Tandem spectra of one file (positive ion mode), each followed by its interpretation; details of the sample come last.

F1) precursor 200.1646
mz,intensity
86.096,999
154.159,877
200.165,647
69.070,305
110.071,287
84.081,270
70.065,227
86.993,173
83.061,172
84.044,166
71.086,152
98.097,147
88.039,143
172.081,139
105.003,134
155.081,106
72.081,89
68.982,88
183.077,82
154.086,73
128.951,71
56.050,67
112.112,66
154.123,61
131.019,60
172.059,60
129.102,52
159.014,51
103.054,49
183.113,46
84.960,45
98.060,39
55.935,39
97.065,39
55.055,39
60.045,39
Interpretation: Ion formula C11H22NO2+; adduct and structure open. Retention 69 s.
Peaks:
  56.050 = C3H6N+
  69.070 = C5H9+
  70.065 = C4H8N+
  71.086 = C5H11+
  72.081 = C4H10N+
  84.044 = C4H6NO+
  84.081 = C5H10N+
  86.096 = C5H12N+
  88.039 = C3H6NO2+
  98.097 = C6H12N+
  103.054 = C8H7+ (C3H15NO2 lost)
  112.112 = C7H14N+ (C4H8O2 lost)
  154.123 = C9H16NO+ (C2H6O lost)
  154.159 = C10H20N+ (CH2O2 lost)
  200.165 = C11H22NO2+ precursor

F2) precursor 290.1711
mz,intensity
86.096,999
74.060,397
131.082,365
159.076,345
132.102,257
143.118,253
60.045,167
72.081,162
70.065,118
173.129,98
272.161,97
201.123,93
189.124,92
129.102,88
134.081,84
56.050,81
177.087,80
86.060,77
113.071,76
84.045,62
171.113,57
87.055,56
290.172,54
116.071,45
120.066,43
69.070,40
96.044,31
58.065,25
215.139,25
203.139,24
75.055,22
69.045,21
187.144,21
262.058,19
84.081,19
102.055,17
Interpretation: C12H24N3O5+; most likely C12H23N3O5 as [M+H]+. No structure assigned. Likely class: Carboxylic acids and derivatives. Retention 70 s.
Peaks:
  56.050 = C3H6N+
  60.045 = C2H6NO+
  69.070 = C5H9+
  70.065 = C4H8N+
  72.081 = C4H10N+
  74.060 = C3H8NO+
  84.045 = C4H6NO+
  86.060 = C4H8NO+
  86.096 = C5H12N+
  87.055 = C3H7N2O+
  113.071 = C5H9N2O+
  116.071 = C5H10NO2+
  120.066 = C4H10NO3+
  129.102 = C6H13N2O+
  131.082 = C5H11N2O2+
  132.102 = C6H14NO2+
  134.081 = C5H12NO3+
  143.118 = C7H15N2O+
  159.076 = C6H11N2O3+
  171.113 = C8H15N2O2+
  173.129 = C8H17N2O2+
  177.087 = C6H13N2O4+
  189.124 = C8H17N2O3+
  201.123 = C9H17N2O3+ (C3H7NO2 lost)
  272.161 = C12H22N3O4+ (H2O lost)
  290.172 = C12H24N3O5+ precursor
Chance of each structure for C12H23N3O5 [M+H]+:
  Thr-Gly-Leu, CC(C)CC(NC(=O)CNC(=O)C(N)C(C)O)C(=O)O, p=29%
  Thr-Gly-Ile, CCC(C)C(NC(=O)CNC(=O)C(N)C(C)O)C(=O)O, p=13%
  not listed, p=58%

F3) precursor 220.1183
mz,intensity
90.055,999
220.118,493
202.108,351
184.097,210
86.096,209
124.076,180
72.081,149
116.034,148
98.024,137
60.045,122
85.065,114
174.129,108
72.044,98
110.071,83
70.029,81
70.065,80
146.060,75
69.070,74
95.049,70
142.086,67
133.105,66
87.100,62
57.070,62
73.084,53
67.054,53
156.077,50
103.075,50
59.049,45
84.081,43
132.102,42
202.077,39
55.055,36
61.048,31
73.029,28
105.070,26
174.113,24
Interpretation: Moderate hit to pantothenic acid, CC(C)(CO)C(O)C(=O)NCCC(=O)O; C9H17NO5 as [M+H]+. The formula is firmer than the structure. Compound class: Organooxygen compounds. Retention 70 s.
Peaks:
  57.070 = C4H9+
  59.049 = C3H7O+
  67.054 = C5H7+
  69.070 = C5H9+
  70.029 = C3H4NO+
  72.044 = C3H6NO+
  73.029 = C3H5O2+
  85.065 = C5H9O+
  86.096 = C5H12N+
  90.055 = C3H8NO2+
  95.049 = C6H7O+
  98.024 = C4H4NO2+
  103.075 = C5H11O2+
  116.034 = C4H6NO3+
  124.076 = C7H10NO+ (C2H8O4 lost)
  142.086 = C7H12NO2+ (C2H6O3 lost)
  174.113 = C8H16NO3+ (CH2O2 lost)
  184.097 = C9H14NO3+ (2 H2O lost)
  202.108 = C9H16NO4+ (H2O lost)
  220.118 = C9H18NO5+ precursor

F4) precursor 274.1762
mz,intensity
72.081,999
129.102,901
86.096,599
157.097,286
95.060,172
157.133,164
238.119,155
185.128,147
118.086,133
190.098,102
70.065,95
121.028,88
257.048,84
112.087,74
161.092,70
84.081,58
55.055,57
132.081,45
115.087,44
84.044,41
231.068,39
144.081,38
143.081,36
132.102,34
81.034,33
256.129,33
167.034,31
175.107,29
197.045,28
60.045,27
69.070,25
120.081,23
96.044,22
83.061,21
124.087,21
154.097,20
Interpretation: C12H24N3O4+; most likely C12H23N3O4 as [M+H]+. No structure assigned. Retention 72 s.
Peaks:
  55.055 = C4H7+
  70.065 = C4H8N+
  72.081 = C4H10N+
  84.044 = C4H6NO+
  84.081 = C5H10N+
  86.096 = C5H12N+
  95.060 = C5H7N2+
  112.087 = C5H10N3+
  115.087 = C5H11N2O+
  118.086 = C5H12NO2+
  121.028 = C7H5O2+
  129.102 = C6H13N2O+
  132.081 = C9H10N+
  157.097 = C7H13N2O2+
  157.133 = C8H17N2O+
  161.092 = C6H13N2O3+
  185.128 = C9H17N2O2+ (C3H7NO2 lost)
  190.098 = C10H12N3O+ (C2H12O3 lost)
Chance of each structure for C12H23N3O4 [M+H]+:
  Ala-Ala-Ile, CCC(C)C(NC(=O)C(C)NC(=O)C(C)N)C(=O)O, p=12%
  Gly-Val-Val, CC(C)C(NC(=O)C(NC(=O)CN)C(C)C)C(=O)O, p=12%
  not listed, p=76%

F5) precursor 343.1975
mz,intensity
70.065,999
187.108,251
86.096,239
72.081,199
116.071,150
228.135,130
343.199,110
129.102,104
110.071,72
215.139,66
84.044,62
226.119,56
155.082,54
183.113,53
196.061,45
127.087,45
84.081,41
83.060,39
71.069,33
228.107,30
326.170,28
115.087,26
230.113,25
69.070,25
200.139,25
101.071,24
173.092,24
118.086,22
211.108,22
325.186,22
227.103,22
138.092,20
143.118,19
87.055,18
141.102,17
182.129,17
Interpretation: C15H27N4O5+; most likely C15H26N4O5 as [M+H]+. No structure assigned. Retention 73 s.
Peaks:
  70.065 = C4H8N+
  72.081 = C4H10N+
  84.044 = C4H6NO+
  84.081 = C5H10N+
  86.096 = C5H12N+
  110.071 = C5H8N3+
  116.071 = C5H10NO2+
  127.087 = C6H11N2O+
  129.102 = C6H13N2O+
  155.082 = C7H11N2O2+
  183.113 = C9H15N2O2+
  187.108 = C8H15N2O3+
  196.061 = C9H10NO4+
  215.139 = C10H19N2O3+
  226.119 = C10H16N3O3+
  228.135 = C10H18N3O3+
  343.199 = C15H27N4O5+ precursor

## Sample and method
Organism or sample type: Mus musculus
Mass spectrometer: Q Exactive
Study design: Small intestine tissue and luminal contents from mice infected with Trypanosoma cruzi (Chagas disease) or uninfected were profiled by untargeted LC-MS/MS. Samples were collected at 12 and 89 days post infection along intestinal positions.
Time: 89 days post infection
Material: small intestine contents
Method: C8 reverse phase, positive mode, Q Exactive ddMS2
Treatment: uninfected control
Project: Mice GIMap Small-Intestine Positive
Accession: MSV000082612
